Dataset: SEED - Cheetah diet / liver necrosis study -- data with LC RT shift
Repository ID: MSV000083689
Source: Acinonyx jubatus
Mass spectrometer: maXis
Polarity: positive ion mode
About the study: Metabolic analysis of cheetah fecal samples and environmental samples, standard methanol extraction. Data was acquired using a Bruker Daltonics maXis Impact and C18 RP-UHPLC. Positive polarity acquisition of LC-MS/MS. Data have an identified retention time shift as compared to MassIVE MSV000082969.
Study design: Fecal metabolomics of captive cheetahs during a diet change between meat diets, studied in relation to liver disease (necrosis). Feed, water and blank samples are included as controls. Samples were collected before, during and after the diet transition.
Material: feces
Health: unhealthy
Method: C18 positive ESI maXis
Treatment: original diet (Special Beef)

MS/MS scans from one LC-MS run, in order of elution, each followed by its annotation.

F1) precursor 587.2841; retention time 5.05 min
343.1649 16 C19H23N2O4+
344.1741 21 C19H24N2O4+•
346.1911 14 C22H24N3O+
360.2069 28 C23H26N3O+
390.1790 21 C20H26N2O6+•
403.1869 12 C21H27N2O6+ (C12H12N2 lost)
404.1954 34 C24H26N3O3+ (C9H13NO3 lost)
419.2189 25 C22H31N2O6+ (C11H8N2 lost)
445.1989 13 C26H27N3O4+•
462.2015 100 C26H28N3O5+ (C7H11NO lost)
463.2071 89
464.2130 40
465.2174 11
587.2820 17 precursor
Likely formula C33H38N4O6 ([M+H]+, ion C33H39N4O6+).
Candidates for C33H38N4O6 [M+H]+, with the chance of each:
  C=CC1=C(C)C(=O)NC1=CC1=NC(=Cc2[nH]c(CC3NC(=O)C(CC)=C3C)c(C)c2CCC(=O)O)C(CCC(=O)O)=C1C (in silico): 0.12
  not listed: 0.88

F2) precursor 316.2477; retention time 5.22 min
85.0284 100 C4H5O2+
86.0316 7
144.1025 15 C7H14NO2+ (C10H20O2 lost)
155.1420 7
257.1739 8 C14H25O4+ (C3H9N lost)
316.2460 20 precursor
Level 3: CAR 10:0 | C17H33NO4 | [M+H]+.

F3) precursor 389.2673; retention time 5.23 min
157.1010 30 C12H13+
171.1162 23 C13H15+
185.1301 22
197.1324 38 C15H17+ (C9H20O4 lost)
209.1312 36
227.1427 32 C16H19O+ (C8H18O3 lost)
245.1529 33 C16H21O2+ (C8H16O2 lost)
297.1850 23
317.2249 29
335.2360 87 C24H31O+ (3 H2O lost)
336.2371 26
353.2460 100 C24H33O2+ (2 H2O lost)
354.2497 31
371.2582 34 C24H35O3+ (H2O lost)
Composition C24H37O4+; not identified further.

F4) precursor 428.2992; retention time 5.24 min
85.0279 27 C4H5O2+
107.0847 9 C8H11+
119.0851 8 C9H11+
121.1011 13 C9H13+
127.1114 20 C8H15O+
133.1000 7
144.1007 18
147.1155 12
213.1643 12 C16H21+
225.1852 23 C14H25O2+
226.1893 7
231.1764 9
249.1849 33 C16H25O2+ (C7H17NO4 lost)
428.2995 100 precursor
Lipid: CAR 16:2;O2 (C23H41NO6, [M+H]+).

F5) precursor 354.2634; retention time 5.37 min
81.0706 12 C6H9+
85.0284 100 C4H5O2+
95.0855 30 C7H11+
105.0691 16 C8H9+
107.0844 12
109.1002 37 C8H13+
119.0849 14 C9H11+
133.1001 16
144.1017 19 C7H14NO2+
147.1166 10 C11H15+
149.1318 22 C11H17+
151.1478 54 C11H19+
159.1164 17 C12H15+ (C8H21NO4 lost)
354.2646 34 precursor
[M+H]+ of CAR 13:2, C20H35NO4 (rule-based lipid annotation).

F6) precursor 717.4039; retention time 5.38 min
145.0483 8
163.0596 12 C6H11O5+
163.1470 2
175.1487 3
189.1641 2
195.1368 4
215.1793 4 C16H23+
229.1943 3
321.2556 3
339.2671 11 C24H35O+
357.2787 100 C24H37O2+
358.2819 32
359.2865 4
375.2916 4
Composition C36H61O14+; not identified further. Class: Steroids and steroid derivatives.

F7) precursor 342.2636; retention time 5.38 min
85.0278 100 C4H5O2+
86.0344 6
93.0708 5 C7H9+
95.0850 10 C7H11+
97.1006 6 C7H13+
107.0857 6 C8H11+
121.1008 7 C9H13+
135.1152 5
144.1007 20
163.1478 21 C12H19+ (C7H17NO4 lost)
181.1590 13 C12H21O+ (C7H15NO3 lost)
283.1880 29
342.2625 58 precursor
Composition C19H36NO4+; not identified further.

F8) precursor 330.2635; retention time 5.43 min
85.0281 100 C4H5O2+
86.0316 4
144.1017 8 C7H14NO2+ (C11H22O2 lost)
169.1575 6
187.1699 2
271.1899 13 C15H27O4+ (C3H9N lost)
330.2632 15 precursor
Fragments are those of a acylcarnitine. Mass fits CAR 11:0, C18H35NO4, as [M+H]+.

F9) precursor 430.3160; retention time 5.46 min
85.0284 80 C4H5O2+
121.1004 6 C9H13+
123.1166 6 C9H15+
135.1171 8 C10H15+
139.1132 5
144.1014 18 C7H14NO2+
205.1942 12 C15H25+
223.2048 13 C15H27O+
251.2007 9 C16H27O2+ (C7H17NO4 lost)
269.2102 16 C16H29O3+ (C7H15NO3 lost)
287.2217 31 C16H31O4+ (C7H13NO2 lost)
288.2220 6
325.2373 12 C19H33O4+ (C4H11NO2 lost)
430.3148 100 precursor
Lipid: CAR 16:1;O2 (C23H43NO6, [M+H]+).

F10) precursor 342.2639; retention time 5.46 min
83.0854 2
85.0283 100 C4H5O2+
86.0313 3
121.1006 2
144.1015 18 C7H14NO2+ (C12H22O2 lost)
157.0493 22 C7H9O4+ (C12H27N lost)
163.1478 7 C12H19+ (C7H17NO4 lost)
181.1582 12 C12H21O+ (C7H15NO3 lost)
199.1698 7 C12H23O2+ (C7H13NO2 lost)
283.1904 29 C16H27O4+ (C3H9N lost)
284.1944 4
342.2645 39 precursor
Level 3: CAR 12:1 | C19H35NO4 | [M+H]+.

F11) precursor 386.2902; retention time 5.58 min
81.0705 8 C6H9+
85.0284 33 C4H5O2+
95.0855 55 C7H11+
96.0885 7
97.1001 12
109.1006 77 C8H13+
123.1157 9
144.1024 20 C7H14NO2+
145.0518 8
165.1636 43 C12H21+
181.1578 16 C12H21O+
183.1748 32 C12H23O+
327.2158 7 C18H31O5+ (C3H9N lost)
386.2901 100 precursor
[M+H]+ of CAR 14:1;O, C21H39NO5 (rule-based lipid annotation).

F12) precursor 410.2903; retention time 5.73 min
81.0686 14
85.0281 100 C4H5O2+
95.0868 16
107.0842 23
109.0999 13
119.0854 25 C9H11+
121.1018 22 C9H13+
133.0990 21
144.1009 38 C7H14NO2+
145.0495 33 C6H9O4+
189.1647 28 C14H21+
191.1793 15 C14H23+
223.2049 29 C15H27O+ (C8H13NO4 lost)
410.2903 61 precursor
Fragments are those of a acylcarnitine. Mass fits CAR 16:3;O, C23H39NO5, as [M+H]+.
